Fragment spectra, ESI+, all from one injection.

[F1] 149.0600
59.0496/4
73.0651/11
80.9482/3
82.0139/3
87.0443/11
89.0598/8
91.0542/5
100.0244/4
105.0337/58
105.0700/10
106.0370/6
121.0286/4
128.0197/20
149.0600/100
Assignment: Composition C9H9O2+; not identified further. Possibly formed in the source. Eluted at 2.2 min.
Peak formulas, by exact mass: 91.0542: C7H7+ (loss of C2H2O2); 105.0337: C7H5O+ (loss of C2H4O); 105.0700: C8H9+ (loss of CO2); 121.0286: C7H5O2+ (loss of C2H4); 149.0600: C9H9O2+ precursor

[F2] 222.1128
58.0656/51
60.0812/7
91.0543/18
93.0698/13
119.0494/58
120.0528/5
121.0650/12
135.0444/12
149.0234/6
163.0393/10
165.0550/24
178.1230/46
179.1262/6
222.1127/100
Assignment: Composition C12H16NO3+; not identified further. Eluted at 2.2 min.
Ranked candidates for C12H16NO3 [M]+: C[N+](C)(C)CC(=O)c1ccc(C(=O)O)cc1 (in silico): 9%; C[N+](C)(C)C(C(=O)O)C(=O)c1ccccc1 (in silico): 7%; not listed: 84%
Peak formulas, by exact mass: 58.0656: C3H8N+; 60.0812: C3H10N+; 91.0543: C7H7+; 93.0698: C7H9+; 119.0494: C8H7O+; 121.0650: C8H9O+; 135.0444: C8H7O2+ (loss of C4H9NO); 149.0234: C8H5O3+ (loss of C4H11N); 163.0393: C9H7O3+ (loss of C3H9N); 165.0550: C9H9O3+ (loss of C3H7N); 178.1230: C11H16NO+ (loss of CO2); 222.1127: C12H16NO3+ precursor

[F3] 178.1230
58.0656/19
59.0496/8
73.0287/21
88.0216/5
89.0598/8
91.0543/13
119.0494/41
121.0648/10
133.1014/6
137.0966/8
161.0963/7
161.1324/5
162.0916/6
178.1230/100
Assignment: Composition C11H16NO+; not identified further. Eluted at 2.2 min.
Ranked candidates for C11H16NO [M]+: trimethyl(phenacyl)azanium, C[N+](C)(C)CC(=O)c1ccccc1: 16%; not listed: 84%
Peak formulas, by exact mass: 58.0656: C3H8N+; 59.0496: C3H7O+; 91.0543: C7H7+ (loss of C4H9NO); 119.0494: C8H7O+ (loss of C3H9N); 121.0648: C8H9O+ (loss of C3H7N); 133.1014: C10H13+ (loss of CH3NO); 137.0966: C9H13O+ (loss of C2H3N); 161.0963: C11H13O+ (loss of NH3); 162.0916: C10H12NO+ (loss of CH4); 178.1230: C11H16NO+ precursor

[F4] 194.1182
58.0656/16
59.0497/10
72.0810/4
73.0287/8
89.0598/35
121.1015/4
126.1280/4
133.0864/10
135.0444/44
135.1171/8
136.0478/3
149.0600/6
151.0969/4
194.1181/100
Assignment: Composition C11H16NO2+; not identified further. Eluted at 2.2 min.
Ranked candidates: (3-carboxyphenyl)methyl-trimethylazanium, C[N+](C)(C)Cc1cccc(C(=O)O)c1 as [M]+: 22%; (4-carboxyphenyl)methyl-trimethylazanium, C[N+](C)(C)Cc1ccc(C(=O)O)cc1 as [M]+: 17%; 1,3-Benzodioxolylbutanamine, CCC(N)Cc1ccc2c(c1)OCO2 as [M+H]+: 11%; C[N+](C)(C)CC(=O)c1ccc(O)cc1 as [M]+ (in silico): 3%; not listed: 47%
Peak formulas, by exact mass: 58.0656: C3H8N+; 59.0497: C3H7O+; 72.0810: C4H10N+; 73.0287: C3H5O2+; 121.1015: C9H13+ (loss of C2H3NO2); 135.0444: C8H7O2+ (loss of C3H9N); 135.1171: C10H15+ (loss of CHNO2); 149.0600: C9H9O2+ (loss of C2H7N); 194.1181: C11H16NO2+ precursor

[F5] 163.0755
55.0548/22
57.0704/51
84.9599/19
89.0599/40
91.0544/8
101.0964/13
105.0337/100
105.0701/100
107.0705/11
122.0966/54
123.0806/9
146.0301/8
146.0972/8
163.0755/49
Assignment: Composition C10H11O2+; not identified further. Possibly formed in the source. Eluted at 2.2 min.
Peak formulas, by exact mass: 55.0548: C4H7+; 91.0544: C7H7+ (loss of C3H4O2); 105.0337: C7H5O+ (loss of C3H6O); 105.0701: C8H9+ (loss of C2H2O2); 163.0755: C10H11O2+ precursor

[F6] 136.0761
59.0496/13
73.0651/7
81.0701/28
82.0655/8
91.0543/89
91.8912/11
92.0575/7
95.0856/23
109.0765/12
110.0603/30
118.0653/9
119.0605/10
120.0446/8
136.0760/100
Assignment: Composition C8H10NO+; not identified further. Eluted at 2.2 min.
Peak formulas, by exact mass: 59.0496: C3H7O+ (loss of C5H3N); 81.0701: C6H9+ (loss of C2HNO); 82.0655: C5H8N+ (loss of C3H2O); 91.0543: C7H7+ (loss of CH3NO); 110.0603: C6H8NO+ (loss of C2H2); 118.0653: C8H8N+ (loss of H2O); 120.0446: C7H6NO+ (loss of CH4); 136.0760: C8H10NO+ precursor

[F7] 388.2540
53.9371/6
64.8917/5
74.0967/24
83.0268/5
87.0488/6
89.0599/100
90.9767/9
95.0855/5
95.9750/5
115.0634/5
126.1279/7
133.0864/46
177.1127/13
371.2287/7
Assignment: Composition C16H38NO9+; not identified further. Class: Organooxygen compounds. Eluted at 2.2 min.
Peak formulas, by exact mass: 89.0599: C4H9O2+; 95.0855: C7H11+; 133.0864: C6H13O3+; 177.1127: C8H17O4+; 371.2287: C16H35O9+ (loss of NH3)

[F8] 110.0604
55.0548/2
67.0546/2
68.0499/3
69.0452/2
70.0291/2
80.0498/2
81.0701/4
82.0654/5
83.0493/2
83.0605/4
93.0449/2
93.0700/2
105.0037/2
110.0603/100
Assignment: Composition C6H8NO+; not identified further. Eluted at 2.2 min.
Peak formulas, by exact mass: 55.0548: C4H7+ (loss of C2HNO); 67.0546: C5H7+ (loss of HNCO); 68.0499: C4H6N+ (loss of C2H2O); 70.0291: C3H4NO+ (loss of C3H4); 80.0498: C5H6N+ (loss of CH2O); 82.0654: C5H8N+ (loss of CO); 83.0493: C5H7O+ (loss of HCN); 110.0603: C6H8NO+ precursor

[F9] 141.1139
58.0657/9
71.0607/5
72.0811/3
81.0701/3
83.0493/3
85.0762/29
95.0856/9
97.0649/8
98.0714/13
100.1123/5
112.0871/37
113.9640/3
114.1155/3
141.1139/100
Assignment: Likely formula C6H12N4 ([M+H]+, ion C6H13N4+). Eluted at 2.3 min.
Ranked candidates for C6H12N4 [M+H]+: Methenamine, C1N2CN3CN1CN(C2)C3: 30%; 1,3,5,7-tetrazatricyclo[5.1.1.13,5]decane, C1N2CN1CN1CN(C1)C2: 15%; 1,3,6,8-tetrazatricyclo[4.3.1.03,8]decane, C1CN2CN3CN1CN2C3: 5%; not listed: 50%
Peak formulas, by exact mass: 58.0657: C3H8N+ (loss of C3H5N3); 71.0607: C3H7N2+ (loss of C3H6N2); 72.0811: C4H10N+ (loss of C2H3N3); 85.0762: C4H9N2+ (loss of C2H4N2); 98.0714: C4H8N3+ (loss of C2H5N); 112.0871: C5H10N3+ (loss of CH3N); 141.1139: C6H13N4+ precursor

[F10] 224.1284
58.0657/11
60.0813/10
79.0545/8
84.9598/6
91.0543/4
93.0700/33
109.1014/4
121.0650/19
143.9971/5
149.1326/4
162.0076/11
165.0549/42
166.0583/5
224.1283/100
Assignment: Composition C12H18NO3+; not identified further. Eluted at 2.4 min.
Peak formulas, by exact mass: 58.0657: C3H8N+; 60.0813: C3H10N+; 79.0545: C6H7+; 91.0543: C7H7+; 93.0700: C7H9+; 109.1014: C8H13+; 121.0650: C8H9O+; 149.1326: C11H17+ (loss of CHNO3); 165.0549: C9H9O3+ (loss of C3H9N); 224.1283: C12H18NO3+ precursor

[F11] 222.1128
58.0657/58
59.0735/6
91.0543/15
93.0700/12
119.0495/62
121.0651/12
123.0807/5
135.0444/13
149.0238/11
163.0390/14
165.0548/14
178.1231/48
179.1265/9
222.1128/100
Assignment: Composition C12H16NO3+; not identified further. Eluted at 2.4 min.
Ranked candidates for C12H16NO3 [M]+: C[N+](C)(C)CC(=O)c1ccc(C(=O)O)cc1 (in silico): 9%; C[N+](C)(C)C(C(=O)O)C(=O)c1ccccc1 (in silico): 7%; not listed: 84%
Peak formulas, by exact mass: 58.0657: C3H8N+; 91.0543: C7H7+; 93.0700: C7H9+; 119.0495: C8H7O+; 121.0651: C8H9O+; 135.0444: C8H7O2+ (loss of C4H9NO); 149.0238: C8H5O3+ (loss of C4H11N); 163.0390: C9H7O3+ (loss of C3H9N); 165.0548: C9H9O3+ (loss of C3H7N); 178.1231: C11H16NO+ (loss of CO2); 222.1128: C12H16NO3+ precursor

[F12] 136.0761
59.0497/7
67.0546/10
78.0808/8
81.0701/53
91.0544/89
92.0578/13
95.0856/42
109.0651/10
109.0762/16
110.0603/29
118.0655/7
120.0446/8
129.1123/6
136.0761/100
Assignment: Composition C8H10NO+; not identified further. Eluted at 2.4 min.
Peak formulas, by exact mass: 59.0497: C3H7O+ (loss of C5H3N); 67.0546: C5H7+ (loss of C3H3NO); 81.0701: C6H9+ (loss of C2HNO); 91.0544: C7H7+ (loss of CH3NO); 109.0651: C7H9O+ (loss of HCN); 110.0603: C6H8NO+ (loss of C2H2); 118.0655: C8H8N+ (loss of H2O); 120.0446: C7H6NO+ (loss of CH4); 136.0761: C8H10NO+ precursor

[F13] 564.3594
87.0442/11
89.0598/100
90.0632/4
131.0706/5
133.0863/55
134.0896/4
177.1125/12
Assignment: Tentative: dodecaethylene glycol (C24H50O13, [M+NH4]+), OCCOCCOCCOCCOCCOCCOCCOCCOCCOCCOCCOCCO, or a close isomer. (Organic oxygen compounds / Organooxygen compounds). Eluted at 2.5 min.
Peak formulas, by exact mass: 87.0442: C4H7O2+; 89.0598: C4H9O2+; 131.0706: C6H11O3+; 133.0863: C6H13O3+; 177.1125: C8H17O4+

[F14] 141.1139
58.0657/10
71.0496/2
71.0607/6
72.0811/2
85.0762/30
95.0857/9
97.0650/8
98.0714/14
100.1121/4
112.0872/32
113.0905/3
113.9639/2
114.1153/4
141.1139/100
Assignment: Likely formula C6H12N4 ([M+H]+, ion C6H13N4+). Eluted at 2.5 min.
Ranked candidates for C6H12N4 [M+H]+: Methenamine, C1N2CN3CN1CN(C2)C3: 30%; 1,3,5,7-tetrazatricyclo[5.1.1.13,5]decane, C1N2CN1CN1CN(C1)C2: 15%; 1,3,6,8-tetrazatricyclo[4.3.1.03,8]decane, C1CN2CN3CN1CN2C3: 5%; not listed: 50%
Peak formulas, by exact mass: 58.0657: C3H8N+ (loss of C3H5N3); 71.0607: C3H7N2+ (loss of C3H6N2); 72.0811: C4H10N+ (loss of C2H3N3); 85.0762: C4H9N2+ (loss of C2H4N2); 98.0714: C4H8N3+ (loss of C2H5N); 112.0872: C5H10N3+ (loss of CH3N); 141.1139: C6H13N4+ precursor

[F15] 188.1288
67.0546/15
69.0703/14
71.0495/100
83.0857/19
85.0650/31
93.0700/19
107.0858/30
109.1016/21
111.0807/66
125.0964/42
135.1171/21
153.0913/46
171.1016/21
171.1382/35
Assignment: Composition C9H18NO3+; not identified further. Eluted at 2.5 min.
Peak formulas, by exact mass: 67.0546: C5H7+; 69.0703: C5H9+; 71.0495: C4H7O+; 83.0857: C6H11+; 85.0650: C5H9O+; 93.0700: C7H9+ (loss of C2H9NO3); 107.0858: C8H11+ (loss of CH7NO3); 109.1016: C8H13+ (loss of CH5NO3); 111.0807: C7H11O+ (loss of C2H7NO2); 125.0964: C8H13O+ (loss of CH5NO2); 153.0913: C9H13O2+ (loss of H2O + NH3); 171.1016: C9H15O3+ (loss of NH3)

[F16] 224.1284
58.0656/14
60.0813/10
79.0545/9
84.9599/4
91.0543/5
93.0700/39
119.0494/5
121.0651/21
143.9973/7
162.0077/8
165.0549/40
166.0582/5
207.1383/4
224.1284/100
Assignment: Composition C12H18NO3+; not identified further. Eluted at 2.6 min.
Ranked candidates for C12H18NO3 [M]+: tyrosine betaine, C[N+](C)(C)C(Cc1ccc(O)cc1)C(=O)O: 10%; C[N+](C)(C)CC(OC(=O)O)c1ccccc1 (in silico): 5%; not listed: 85%
Peak formulas, by exact mass: 58.0656: C3H8N+; 60.0813: C3H10N+; 79.0545: C6H7+; 91.0543: C7H7+; 93.0700: C7H9+; 119.0494: C8H7O+; 121.0651: C8H9O+; 165.0549: C9H9O3+ (loss of C3H9N); 224.1284: C12H18NO3+ precursor

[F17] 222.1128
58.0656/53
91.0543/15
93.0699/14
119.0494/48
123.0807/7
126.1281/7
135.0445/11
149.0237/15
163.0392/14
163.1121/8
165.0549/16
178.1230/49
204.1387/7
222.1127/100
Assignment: Composition C12H16NO3+; not identified further. Eluted at 2.6 min.
Ranked candidates for C12H16NO3 [M]+: C[N+](C)(C)CC(=O)c1ccc(C(=O)O)cc1 (in silico): 9%; C[N+](C)(C)C(C(=O)O)C(=O)c1ccccc1 (in silico): 7%; not listed: 84%
Peak formulas, by exact mass: 58.0656: C3H8N+; 91.0543: C7H7+; 93.0699: C7H9+; 119.0494: C8H7O+; 135.0445: C8H7O2+ (loss of C4H9NO); 149.0237: C8H5O3+ (loss of C4H11N); 163.0392: C9H7O3+ (loss of C3H9N); 163.1121: C11H15O+ (loss of CHNO2); 165.0549: C9H9O3+ (loss of C3H7N); 178.1230: C11H16NO+ (loss of CO2); 222.1127: C12H16NO3+ precursor

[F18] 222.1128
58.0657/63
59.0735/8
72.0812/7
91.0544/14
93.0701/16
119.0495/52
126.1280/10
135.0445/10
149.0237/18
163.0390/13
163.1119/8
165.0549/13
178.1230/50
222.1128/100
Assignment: Composition C12H16NO3+; not identified further. Eluted at 2.7 min.
Ranked candidates for C12H16NO3 [M]+: C[N+](C)(C)CC(=O)c1ccc(C(=O)O)cc1 (in silico): 9%; C[N+](C)(C)C(C(=O)O)C(=O)c1ccccc1 (in silico): 7%; not listed: 84%
Peak formulas, by exact mass: 58.0657: C3H8N+; 72.0812: C4H10N+; 91.0544: C7H7+; 93.0701: C7H9+; 119.0495: C8H7O+; 135.0445: C8H7O2+ (loss of C4H9NO); 149.0237: C8H5O3+ (loss of C4H11N); 163.0390: C9H7O3+ (loss of C3H9N); 163.1119: C11H15O+ (loss of CHNO2); 165.0549: C9H9O3+ (loss of C3H7N); 178.1230: C11H16NO+ (loss of CO2); 222.1128: C12H16NO3+ precursor

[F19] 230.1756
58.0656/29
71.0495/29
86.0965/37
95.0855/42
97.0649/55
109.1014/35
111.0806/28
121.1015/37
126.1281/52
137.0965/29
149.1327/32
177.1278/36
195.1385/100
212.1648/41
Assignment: Composition C12H24NO3+; not identified further. Eluted at 2.8 min.
Peak formulas, by exact mass: 71.0495: C4H7O+; 95.0855: C7H11+; 97.0649: C6H9O+; 109.1014: C8H13+; 111.0806: C7H11O+; 121.1015: C9H13+; 137.0965: C9H13O+ (loss of C3H11NO2); 149.1327: C11H17+ (loss of CH7NO3); 177.1278: C12H17O+ (loss of 2 H2O + NH3); 195.1385: C12H19O2+ (loss of H2O + NH3); 212.1648: C12H22NO2+ (loss of H2O)

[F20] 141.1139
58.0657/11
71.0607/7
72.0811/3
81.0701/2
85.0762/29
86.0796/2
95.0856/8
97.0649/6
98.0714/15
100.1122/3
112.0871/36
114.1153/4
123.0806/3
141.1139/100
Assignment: Likely formula C6H12N4 ([M+H]+, ion C6H13N4+). Eluted at 2.9 min.
Ranked candidates for C6H12N4 [M+H]+: Methenamine, C1N2CN3CN1CN(C2)C3: 30%; 1,3,5,7-tetrazatricyclo[5.1.1.13,5]decane, C1N2CN1CN1CN(C1)C2: 15%; 1,3,6,8-tetrazatricyclo[4.3.1.03,8]decane, C1CN2CN3CN1CN2C3: 5%; not listed: 50%
Peak formulas, by exact mass: 58.0657: C3H8N+ (loss of C3H5N3); 71.0607: C3H7N2+ (loss of C3H6N2); 72.0811: C4H10N+ (loss of C2H3N3); 85.0762: C4H9N2+ (loss of C2H4N2); 98.0714: C4H8N3+ (loss of C2H5N); 112.0871: C5H10N3+ (loss of CH3N); 141.1139: C6H13N4+ precursor

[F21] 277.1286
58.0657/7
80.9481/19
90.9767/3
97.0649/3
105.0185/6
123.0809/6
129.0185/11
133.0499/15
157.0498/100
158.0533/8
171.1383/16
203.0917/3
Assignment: [M+H]+ of C12H20O7: Triethyl citrate, CCOC(=O)CC(O)(CC(=O)OCC)C(=O)OCC, or an isomer much like it. Class: Carboxylic acids and derivatives. Eluted at 2.9 min.
Ranked candidates for C12H20O7 [M+H]+: Triethyl citrate, CCOC(=O)CC(O)(CC(=O)OCC)C(=O)OCC: 41%; not listed: 59%
Peak formulas, by exact mass: 105.0185: C3H5O4+; 129.0185: C5H5O4+; 133.0499: C5H9O4+; 157.0498: C7H9O4+; 171.1383: C10H19O2+

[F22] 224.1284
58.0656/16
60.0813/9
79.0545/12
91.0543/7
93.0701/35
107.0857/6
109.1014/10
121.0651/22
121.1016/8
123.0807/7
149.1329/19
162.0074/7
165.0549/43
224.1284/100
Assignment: Composition C12H18NO3+; not identified further. Eluted at 2.9 min.
Peak formulas, by exact mass: 58.0656: C3H8N+; 60.0813: C3H10N+; 79.0545: C6H7+; 91.0543: C7H7+; 93.0701: C7H9+; 107.0857: C8H11+; 109.1014: C8H13+; 121.0651: C8H9O+; 121.1016: C9H13+; 149.1329: C11H17+ (loss of CHNO3); 165.0549: C9H9O3+ (loss of C3H9N); 224.1284: C12H18NO3+ precursor

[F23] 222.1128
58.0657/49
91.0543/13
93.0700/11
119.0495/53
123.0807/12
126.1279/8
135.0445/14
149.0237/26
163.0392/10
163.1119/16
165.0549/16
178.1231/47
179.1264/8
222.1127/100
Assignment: Composition C12H16NO3+; not identified further. Eluted at 2.9 min.
Peak formulas, by exact mass: 58.0657: C3H8N+; 91.0543: C7H7+; 93.0700: C7H9+; 119.0495: C8H7O+; 135.0445: C8H7O2+ (loss of C4H9NO); 149.0237: C8H5O3+ (loss of C4H11N); 163.0392: C9H7O3+ (loss of C3H9N); 163.1119: C11H15O+ (loss of CHNO2); 165.0549: C9H9O3+ (loss of C3H7N); 178.1231: C11H16NO+ (loss of CO2); 222.1127: C12H16NO3+ precursor

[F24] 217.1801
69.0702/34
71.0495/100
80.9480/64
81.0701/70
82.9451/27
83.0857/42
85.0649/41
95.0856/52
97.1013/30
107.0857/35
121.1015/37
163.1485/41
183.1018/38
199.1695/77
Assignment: Likely formula C12H24O3 ([M+H]+, ion C12H25O3+). Eluted at 3.0 min.
Peak formulas, by exact mass: 69.0702: C5H9+; 71.0495: C4H7O+; 81.0701: C6H9+; 83.0857: C6H11+; 85.0649: C5H9O+; 95.0856: C7H11+; 97.1013: C7H13+; 107.0857: C8H11+; 121.1015: C9H13+ (loss of C3H12O3); 163.1485: C12H19+ (loss of 3 H2O); 199.1695: C12H23O2+ (loss of H2O)

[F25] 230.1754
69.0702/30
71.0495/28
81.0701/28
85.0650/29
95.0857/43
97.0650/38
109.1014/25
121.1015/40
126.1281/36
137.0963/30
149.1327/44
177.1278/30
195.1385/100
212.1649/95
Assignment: Composition C12H24NO3+; not identified further. Eluted at 3.0 min.
Peak formulas, by exact mass: 69.0702: C5H9+; 71.0495: C4H7O+; 81.0701: C6H9+; 85.0650: C5H9O+; 95.0857: C7H11+; 97.0650: C6H9O+; 109.1014: C8H13+; 121.1015: C9H13+; 126.1281: C8H16N+; 137.0963: C9H13O+ (loss of C3H11NO2); 149.1327: C11H17+ (loss of CH7NO3); 177.1278: C12H17O+ (loss of 2 H2O + NH3); 195.1385: C12H19O2+ (loss of H2O + NH3); 212.1649: C12H22NO2+ (loss of H2O)

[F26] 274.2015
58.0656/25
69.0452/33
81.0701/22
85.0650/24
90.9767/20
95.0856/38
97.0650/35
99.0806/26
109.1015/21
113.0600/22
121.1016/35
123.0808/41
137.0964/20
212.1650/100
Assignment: Composition C14H28NO4+; not identified further. Eluted at 3.1 min.
Peak formulas, by exact mass: 81.0701: C6H9+; 85.0650: C5H9O+; 95.0856: C7H11+; 97.0650: C6H9O+; 99.0806: C6H11O+; 109.1015: C8H13+; 113.0600: C6H9O2+; 121.1016: C9H13+; 137.0964: C9H13O+; 212.1650: C12H22NO2+ (loss of C2H6O2)

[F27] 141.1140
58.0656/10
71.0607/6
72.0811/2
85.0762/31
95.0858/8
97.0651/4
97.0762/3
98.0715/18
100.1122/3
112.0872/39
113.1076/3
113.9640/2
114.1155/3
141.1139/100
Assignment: Likely formula C6H12N4 ([M+H]+, ion C6H13N4+). Eluted at 3.1 min.
Ranked candidates for C6H12N4 [M+H]+: Methenamine, C1N2CN3CN1CN(C2)C3: 30%; 1,3,5,7-tetrazatricyclo[5.1.1.13,5]decane, C1N2CN1CN1CN(C1)C2: 15%; 1,3,6,8-tetrazatricyclo[4.3.1.03,8]decane, C1CN2CN3CN1CN2C3: 5%; not listed: 50%
Peak formulas, by exact mass: 58.0656: C3H8N+ (loss of C3H5N3); 71.0607: C3H7N2+ (loss of C3H6N2); 72.0811: C4H10N+ (loss of C2H3N3); 85.0762: C4H9N2+ (loss of C2H4N2); 97.0762: C5H9N2+ (loss of CH4N2); 98.0715: C4H8N3+ (loss of C2H5N); 112.0872: C5H10N3+ (loss of CH3N); 141.1139: C6H13N4+ precursor

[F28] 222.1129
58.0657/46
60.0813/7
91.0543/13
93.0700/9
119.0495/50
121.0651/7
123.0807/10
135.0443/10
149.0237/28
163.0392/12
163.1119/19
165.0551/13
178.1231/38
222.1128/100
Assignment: Composition C12H16NO3+; not identified further. Eluted at 3.1 min.
Peak formulas, by exact mass: 58.0657: C3H8N+; 60.0813: C3H10N+; 91.0543: C7H7+; 93.0700: C7H9+; 119.0495: C8H7O+; 121.0651: C8H9O+; 135.0443: C8H7O2+ (loss of C4H9NO); 149.0237: C8H5O3+ (loss of C4H11N); 163.0392: C9H7O3+ (loss of C3H9N); 163.1119: C11H15O+ (loss of CHNO2); 165.0551: C9H9O3+ (loss of C3H7N); 178.1231: C11H16NO+ (loss of CO2); 222.1128: C12H16NO3+ precursor

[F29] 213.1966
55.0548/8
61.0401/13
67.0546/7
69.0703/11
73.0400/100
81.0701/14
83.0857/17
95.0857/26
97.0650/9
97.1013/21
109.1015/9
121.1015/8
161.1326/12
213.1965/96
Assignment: Likely formula C12H24N2O ([M+H]+, ion C12H25N2O+). Eluted at 3.1 min.
Ranked candidates for C12H24N2O [M+H]+: C=CCCCCCCCCCNC(N)=O (in silico): 20%; not listed: 80%
Peak formulas, by exact mass: 55.0548: C4H7+; 67.0546: C5H7+; 69.0703: C5H9+; 73.0400: C2H5N2O+; 81.0701: C6H9+; 83.0857: C6H11+; 95.0857: C7H11+; 97.0650: C6H9O+; 97.1013: C7H13+; 109.1015: C8H13+; 121.1015: C9H13+ (loss of C3H12N2O); 213.1965: C12H25N2O+ precursor

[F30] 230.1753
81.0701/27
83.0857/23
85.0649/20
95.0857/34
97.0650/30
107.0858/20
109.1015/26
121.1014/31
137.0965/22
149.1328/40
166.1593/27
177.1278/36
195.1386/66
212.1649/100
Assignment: Composition C12H24NO3+; not identified further. Eluted at 3.2 min.
Peak formulas, by exact mass: 81.0701: C6H9+; 83.0857: C6H11+; 85.0649: C5H9O+; 95.0857: C7H11+; 97.0650: C6H9O+; 107.0858: C8H11+; 109.1015: C8H13+; 121.1014: C9H13+; 137.0965: C9H13O+ (loss of C3H11NO2); 149.1328: C11H17+ (loss of CH7NO3); 166.1593: C11H20N+ (loss of CH2O2 + H2O); 177.1278: C12H17O+ (loss of 2 H2O + NH3); 195.1386: C12H19O2+ (loss of H2O + NH3); 212.1649: C12H22NO2+ (loss of H2O)

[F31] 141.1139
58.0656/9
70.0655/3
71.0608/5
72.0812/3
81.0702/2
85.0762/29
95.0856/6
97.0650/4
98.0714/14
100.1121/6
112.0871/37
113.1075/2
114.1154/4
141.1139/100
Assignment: Likely formula C6H12N4 ([M+H]+, ion C6H13N4+). Eluted at 3.3 min.
Ranked candidates for C6H12N4 [M+H]+: Methenamine, C1N2CN3CN1CN(C2)C3: 30%; 1,3,5,7-tetrazatricyclo[5.1.1.13,5]decane, C1N2CN1CN1CN(C1)C2: 15%; 1,3,6,8-tetrazatricyclo[4.3.1.03,8]decane, C1CN2CN3CN1CN2C3: 5%; not listed: 50%
Peak formulas, by exact mass: 58.0656: C3H8N+ (loss of C3H5N3); 70.0655: C4H8N+ (loss of C2H5N3); 71.0608: C3H7N2+ (loss of C3H6N2); 72.0812: C4H10N+ (loss of C2H3N3); 85.0762: C4H9N2+ (loss of C2H4N2); 98.0714: C4H8N3+ (loss of C2H5N); 112.0871: C5H10N3+ (loss of CH3N); 141.1139: C6H13N4+ precursor

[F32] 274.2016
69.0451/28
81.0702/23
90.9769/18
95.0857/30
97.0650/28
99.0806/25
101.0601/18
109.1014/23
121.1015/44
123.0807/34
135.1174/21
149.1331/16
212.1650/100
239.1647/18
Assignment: Composition C14H28NO4+; not identified further. Eluted at 3.3 min.
Peak formulas, by exact mass: 81.0702: C6H9+; 95.0857: C7H11+; 97.0650: C6H9O+; 99.0806: C6H11O+; 101.0601: C5H9O2+; 109.1014: C8H13+; 121.1015: C9H13+; 135.1174: C10H15+; 149.1331: C11H17+; 212.1650: C12H22NO2+ (loss of C2H6O2); 239.1647: C14H23O3+ (loss of H2O + NH3)

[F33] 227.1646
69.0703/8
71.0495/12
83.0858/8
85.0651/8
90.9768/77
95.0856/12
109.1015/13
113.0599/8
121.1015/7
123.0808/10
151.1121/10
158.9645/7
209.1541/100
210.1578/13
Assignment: Likely formula C13H22O3 ([M+H]+, ion C13H23O3+). Eluted at 3.3 min.
Peak formulas, by exact mass: 69.0703: C5H9+; 71.0495: C4H7O+; 83.0858: C6H11+; 85.0651: C5H9O+; 95.0856: C7H11+; 109.1015: C8H13+; 113.0599: C6H9O2+; 121.1015: C9H13+; 151.1121: C10H15O+ (loss of C3H8O2); 209.1541: C13H21O2+ (loss of H2O)

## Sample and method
Mass spectrometer: Q Exactive
Study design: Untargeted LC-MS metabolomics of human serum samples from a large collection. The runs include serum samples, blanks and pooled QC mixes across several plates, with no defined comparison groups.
This injection: run type: blank
Study: U19 T1000 Serum Untargeted Metabolomics
Repository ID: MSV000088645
